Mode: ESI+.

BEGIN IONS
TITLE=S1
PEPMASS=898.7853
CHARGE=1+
245.2270 68 C18H29+
261.2219 68 C18H29O+
263.2371 150 C18H31O+
265.2530 72 C18H33O+
319.2637 57 C21H35O2+
337.2738 110 C21H37O3+
339.2893 119 C21H39O3+
525.4662 47 C36H61O2+
575.5028 89 C37H67O4+
599.5014 999 C39H67O4+
600.5400 140 C39H70NO3+
600.7591 42
600.9078 63
601.5157 639
601.9858 44
602.3382 63
602.5602 94
603.5291 74
617.5132 46 C39H69O5+
625.5184 78 C41H69O4+
863.7473 216 C57H99O5+
881.7552 934
895.9337 93
898.7816 484 precursor
END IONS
Ion formula C57H104NO6+; adduct and structure open. Likely class: Glycerolipids. RT = 10.3 min

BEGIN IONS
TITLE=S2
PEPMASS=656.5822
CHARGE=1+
239.2378 41 C16H31O+
355.2850 93 C21H39O4+
383.3171 999 C23H43O4+
411.3486 65 C25H47O4+
551.5040 675 C35H67O4+
656.5829 429 precursor
END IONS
C39H78NO6+; most likely C39H74O6 as [M+NH4]+. No structure assigned. RT = 8.8 min

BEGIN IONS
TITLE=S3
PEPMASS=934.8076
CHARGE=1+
259.2063 54 C18H27O+
261.2223 125 C18H29O+
277.2173 209 C18H29O2+
339.2904 62 C21H39O3+
341.3063 67 C21H41O3+
531.4042 43
533.4203 65 C33H57O5+
535.4354 55 C33H59O5+
589.4829 82 C37H65O5+
597.4872 52
599.5030 404
601.5187 375 C39H69O4+
603.5340 327 C39H71O4+
605.5497 999 C39H73O4+
615.4980 889
617.5134 818 C39H69O5+
619.5300 45 C39H71O5+
643.5295 102
759.6467 40 C48H87O6+
775.6434 42 C48H87O7+
799.6798 144
816.7075 56 C51H94NO6+
865.7632 105
881.7592 294 C57H101O6+
883.7742 737
899.7695 522 C57H103O7+
916.7959 258 C57H106NO7+
934.8060 545 precursor
END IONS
Ion formula C57H108NO8+; adduct and structure open. RT = 9.5 min

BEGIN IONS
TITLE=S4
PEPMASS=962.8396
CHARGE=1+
259.2070 21 C18H27O+
261.2220 44 C18H29O+
277.2166 68 C18H29O2+
589.4818 32 C37H65O5+
599.5012 90
601.5165 90
603.5341 24 C39H71O4+
605.5495 74 C39H73O4+
607.5641 26 C39H75O4+
615.4969 166
617.5130 158 C39H69O5+
627.5331 80
629.5505 74 C41H73O4+
631.5624 103
633.5803 422 C41H77O4+
643.5278 193
645.5438 164 C41H73O5+
651.5306 21
671.5582 35
827.7117 46
893.7941 38
909.7850 127
911.8023 340 C58H105NO6+•
927.7975 308 C59H107O7+
944.8221 113
962.8344 999 precursor
END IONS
Ion formula C59H112NO8+; adduct and structure open. RT = 9.7 min

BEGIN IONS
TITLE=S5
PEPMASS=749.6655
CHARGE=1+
109.1046 50
465.3813 68
467.4103 613 C29H55O4+
491.8867 42
493.4235 387 C31H57O4+
495.4413 218 C31H59O4+
521.4561 94 C33H61O4+
521.4814 72
549.4901 59 C35H65O4+
577.5125 420
577.5422 137
749.6671 999 precursor
END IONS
Best ion formula, uncertain: C47H89O6+. RT = 9.8 min

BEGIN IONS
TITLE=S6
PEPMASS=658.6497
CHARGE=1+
177.0904 12 C11H13O2+
250.2562 22
252.2689 35 C17H34N+
262.2532 190 C18H32N+
264.2691 230 C18H34N+
278.2886 10
280.2679 47
282.2774 28
290.2861 100 C20H36N+
292.3054 31
308.3009 12
337.2805 18
429.3751 36
430.3792 35 C29H50O2+•
628.6382 27 C43H82NO+
640.6423 88 C44H82NO+
640.6795 17
658.6486 999 precursor
END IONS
Lipid: Cer 44:2;O2 (C44H85NO3, [M+H-H2O]+). RT = 9.0 min

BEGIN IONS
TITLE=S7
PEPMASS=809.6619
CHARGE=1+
59.0639 7
121.1028 6
183.1745 10 C12H23O+
184.0739 8
211.2078 10
237.2242 11
239.2393 7
265.2571 19
339.2906 9 C21H39O3+
467.4068 8 C27H56NaO4+
493.4244 143
495.4409 88
507.4418 12
519.4421 77
521.4560 121
527.4109 6
547.4711 117
549.4868 46
569.4615 6 C37H61O4+
575.5010 118 C35H68NaO4+
577.5133 9
601.5126 11
603.5336 90
809.6635 999 precursor
END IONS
Best ion formula, uncertain: C50H90NaO6+. RT = 9.8 min

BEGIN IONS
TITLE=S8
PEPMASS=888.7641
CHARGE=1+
277.2157 46 C18H29O2+
467.3723 42 C28H51O5+
493.3903 57 C30H53O5+
573.4881 57 C37H65O4+
575.5030 175 C37H67O4+
577.5189 290 C37H69O4+
589.4825 349 C37H65O5+
591.4977 216 C37H67O5+
601.5190 113 C39H69O4+
615.4976 337 C39H67O5+
617.5128 140 C39H69O5+
747.6107 14 C46H83O7+
748.6417 30
788.6776 35 C49H90NO6+
853.7263 70 C55H97O6+
870.7521 26 C55H100NO6+
871.7384 242 C55H99O7+
888.7646 999 precursor
END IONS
Ion formula C55H102NO7+; adduct and structure open. RT = 9.3 min

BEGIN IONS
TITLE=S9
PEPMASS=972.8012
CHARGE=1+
133.1006 10 C10H13+
185.1319 11 C14H17+
203.1743 14
263.2408 11
265.2770 8
287.2316 8
313.2681 21
337.2677 7
393.4000 7
576.5086 9
600.4929 7
601.5202 7 C39H69O4+
623.5057 43 C41H67O4+
625.5214 136 C41H69O4+
627.5325 57 C41H71O4+
647.5053 9 C43H67O4+
649.5179 36 C43H69O4+
651.5358 168 C43H71O4+
651.5822 11
653.5595 11
659.6054 10
673.5099 12
673.5338 7
675.5310 31
699.5364 12 C47H71O4+
701.5561 10 C47H73O4+
777.6360 8
937.7441 21
955.7682 59
969.7360 22
972.8018 999 precursor
END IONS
Ion formula C63H106NO6+; adduct and structure open. Likely class: Glycerolipids. RT = 10.2 min

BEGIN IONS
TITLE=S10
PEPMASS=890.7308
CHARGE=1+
261.2225 47 C18H29O+
279.2329 52 C18H31O2+
313.2749 45 C19H37O3+
467.3739 42 C28H51O5+
491.3734 85 C30H51O5+
573.4880 103 C37H65O4+
575.5040 681 C37H67O4+
577.5193 769 C37H69O4+
589.4823 51 C37H65O5+
591.4988 596 C37H67O5+
593.5140 194 C37H69O5+
599.5036 252 C39H67O4+
603.5344 102 C39H71O4+
617.5143 999 C39H69O5+
855.7433 315
873.7543 350
END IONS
Best ion formula, uncertain: C57H96NO6+. RT = 9.7 min

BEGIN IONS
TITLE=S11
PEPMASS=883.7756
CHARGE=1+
243.2106 10 C18H27+
261.2220 34 C18H29O+
317.2477 11 C21H33O2+
339.2882 10 C21H39O3+
341.3046 15 C21H41O3+
525.4673 18 C36H61O2+
543.4785 11 C36H63O3+
599.5028 160 C39H67O4+
601.5180 78 C39H69O4+
603.5355 11 C39H71O4+
605.5502 105 C39H73O4+
627.5330 8 C41H71O4+
865.7640 77 C57H101O5+
880.9724 12
883.7736 999 precursor
END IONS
C57H103O6+; most likely C57H102O6 as [M+H]+. No structure assigned. RT = 9.6 min

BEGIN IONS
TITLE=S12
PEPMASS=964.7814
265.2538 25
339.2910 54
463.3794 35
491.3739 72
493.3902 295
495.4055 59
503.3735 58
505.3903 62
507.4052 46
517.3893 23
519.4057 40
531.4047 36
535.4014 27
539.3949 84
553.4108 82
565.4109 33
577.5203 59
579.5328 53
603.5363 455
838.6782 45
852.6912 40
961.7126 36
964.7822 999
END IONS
No annotation. RT = 8.9 min

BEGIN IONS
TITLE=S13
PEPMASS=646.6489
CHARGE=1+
252.2698 41 C17H34N+
264.2697 481 C18H34N+
278.2851 44 C19H36N+
282.2803 85 C18H36NO+
616.6396 30 C42H82NO+
628.6362 111
646.6503 999 precursor
END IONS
Level 3: Cer 18:1;O2/25:0 | C43H85NO3 | [M+H-H2O]+. Double-bond positions are not determined. RT = 9.1 min

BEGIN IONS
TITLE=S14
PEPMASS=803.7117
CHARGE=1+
263.2384 42 C18H31O+
519.4468 33
521.4601 113 C33H61O4+
523.4707 636 C33H63O4+
547.4709 414 C35H63O4+
549.4828 38
575.5021 339 C37H67O4+
577.5192 41 C37H69O4+
603.5306 43
785.6991 95 C51H93O5+
803.7119 999 precursor
END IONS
C51H95O6+; most likely C51H94O6 as [M+H]+. No structure assigned. Likely class: Glycerolipids. RT = 10.1 min

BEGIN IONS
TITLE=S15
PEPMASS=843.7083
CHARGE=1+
259.2059 17 C18H27O+
277.2167 88 C18H29O2+
549.4881 416 C35H65O4+
561.4519 166 C35H61O5+
587.4677 237 C37H63O5+
589.4823 159 C37H65O5+
615.4983 303 C39H67O5+
703.5855 30 C44H79O6+
719.5823 24 C44H79O7+
825.6976 203 C53H93O6+
843.7077 999 precursor
END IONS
Ion formula C53H95O7+; adduct and structure open. This ion alone may not settle the call. RT = 8.9 min

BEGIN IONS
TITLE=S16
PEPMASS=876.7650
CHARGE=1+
279.2322 18 C18H31O2+
547.4739 26 C35H63O4+
561.4888 59 C36H65O4+
563.5040 250 C36H67O4+
565.5165 20
575.5045 185 C37H67O4+
576.5073 63
577.4836 215 C36H65O5+
578.5225 38
579.4959 240
589.4834 57 C37H65O5+
589.5197 19 C38H69O4+
591.4969 39 C37H67O5+
601.5200 28 C39H69O4+
602.5226 47
603.4984 375 C38H67O5+
604.5406 24
605.5164 36 C38H69O5+
617.5152 295 C39H69O5+
619.5244 25
620.5286 25 C38H70NO5+
631.5295 43 C40H71O5+
858.7680 57
859.7393 109 C54H99O7+
876.7664 999 precursor
END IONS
Ion formula C54H102NO7+; adduct and structure open. RT = 9.4 min

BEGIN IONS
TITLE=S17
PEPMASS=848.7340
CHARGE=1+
277.2167 40 C18H29O2+
313.2736 18 C19H37O3+
453.3564 45 C27H49O5+
467.3741 22 C28H51O5+
491.3682 18
519.4465 45
533.4545 25 C34H61O4+
535.4741 30 C34H63O4+
537.4854 139
547.4715 37 C35H63O4+
549.4561 40 C34H61O5+
549.4910 16 C35H65O4+
550.4736 15
551.4685 160 C34H63O5+
557.4386 21
561.4506 38 C35H61O5+
561.4855 74 C36H65O4+
566.3875 19
575.4673 135 C36H63O5+
575.5049 53 C37H67O4+
577.4728 32
577.5088 20
589.4808 223 C37H65O5+
589.5117 54 C37H67NO4+•
591.4824 18
603.5016 74 C38H67O5+
617.5140 44 C39H69O5+
631.5302 92 C40H71O5+
663.6140 17
748.6429 58 C46H86NO6+
813.6985 20 C52H93O6+
830.7215 17 C52H96NO6+
830.7398 19
831.7136 87 C52H95O7+
845.9852 26
848.7325 999 precursor
END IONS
Ion formula C52H98NO7+; adduct and structure open. RT = 9.0 min

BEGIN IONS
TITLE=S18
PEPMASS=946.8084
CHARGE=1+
261.2224 23 C18H29O+
277.2175 41 C18H29O2+
493.3922 15 C30H53O5+
531.4064 17 C33H55O5+
575.5054 19 C37H67O4+
597.4885 39
599.5045 50 C39H67O4+
601.5206 25 C39H69O4+
602.5225 16
603.5294 23
613.4858 144
615.4977 210 C39H67O5+
617.5504 348 C40H73O4+
629.5138 162 C40H69O5+
631.5314 77 C40H71O5+
771.6495 21 C49H87O6+
787.6478 16 C49H87O7+
797.6652 15
811.6795 41
828.7127 15 C52H94NO6+
869.7208 15 C55H97O7+
877.7620 22
893.7578 96 C58H101O6+
895.7739 286
911.7706 268 C58H103O7+
919.7343 59
928.7973 83 C58H106NO7+
946.8028 999 precursor
END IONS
Ion formula C58H108NO8+; adduct and structure open. RT = 9.4 min

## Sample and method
Study organism: Homo sapiens/Rattus norvegicus
Method: QTOF positive mode
Data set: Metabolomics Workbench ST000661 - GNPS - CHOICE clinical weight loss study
